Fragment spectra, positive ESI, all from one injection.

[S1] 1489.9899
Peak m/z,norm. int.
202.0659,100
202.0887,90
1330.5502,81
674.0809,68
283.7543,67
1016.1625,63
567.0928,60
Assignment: Not annotated. Retention 55 s. Collision energy 23.

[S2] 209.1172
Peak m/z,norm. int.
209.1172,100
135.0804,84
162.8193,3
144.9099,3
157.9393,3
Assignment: The ion is C12H17O3+. Retention 59 s. Collision energy 23.
Chance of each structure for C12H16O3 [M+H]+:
  ethyl 2-(4-methoxyphenyl)propanoate, CCOC(=O)C(C)c1ccc(OC)cc1 0.10
  none of these 0.90
Annotated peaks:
  209.1172 C12H17O3+ (precursor)
  135.0804 C9H11O+ (loss of C3H6O2)

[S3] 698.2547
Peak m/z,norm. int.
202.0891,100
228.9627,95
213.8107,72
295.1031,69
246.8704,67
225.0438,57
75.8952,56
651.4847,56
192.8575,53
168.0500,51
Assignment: No confident match or formula. Retention 60 s. Collision energy 23.

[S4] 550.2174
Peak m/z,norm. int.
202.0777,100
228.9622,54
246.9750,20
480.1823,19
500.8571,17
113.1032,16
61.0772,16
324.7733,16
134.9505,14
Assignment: Unassigned. Retention 62 s. Collision energy 23.

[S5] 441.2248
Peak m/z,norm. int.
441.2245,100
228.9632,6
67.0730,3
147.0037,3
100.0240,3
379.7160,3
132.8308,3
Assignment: No confident match or formula. Retention 69 s. Collision energy 23.

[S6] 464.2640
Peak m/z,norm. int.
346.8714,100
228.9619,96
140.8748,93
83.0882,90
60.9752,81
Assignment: Not annotated. Retention 76 s. Collision energy 23.

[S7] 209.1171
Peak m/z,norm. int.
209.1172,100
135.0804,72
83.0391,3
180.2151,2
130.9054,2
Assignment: The ion is C12H17O3+. Retention 82 s. Collision energy 23.
Annotated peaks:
  209.1172 C12H17O3+ (precursor)
  135.0804 C9H11O+ (loss of C3H6O2)

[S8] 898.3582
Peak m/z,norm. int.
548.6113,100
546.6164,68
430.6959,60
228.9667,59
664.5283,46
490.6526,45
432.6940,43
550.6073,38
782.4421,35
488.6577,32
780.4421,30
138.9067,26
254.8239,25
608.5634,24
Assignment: Unassigned. Retention 89 s. Collision energy 23.

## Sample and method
Source: Homo sapiens
MS platform: Thermo Orbitrap Exploris 240
Preparation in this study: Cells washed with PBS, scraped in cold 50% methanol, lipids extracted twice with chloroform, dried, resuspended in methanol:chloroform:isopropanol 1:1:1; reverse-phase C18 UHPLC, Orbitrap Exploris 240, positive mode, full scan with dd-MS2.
Treatment: mock infection
Material: cultured fibroblast cells
Strain: HFF-hTERT fibroblasts
Time: 48 hours post infection
Dataset: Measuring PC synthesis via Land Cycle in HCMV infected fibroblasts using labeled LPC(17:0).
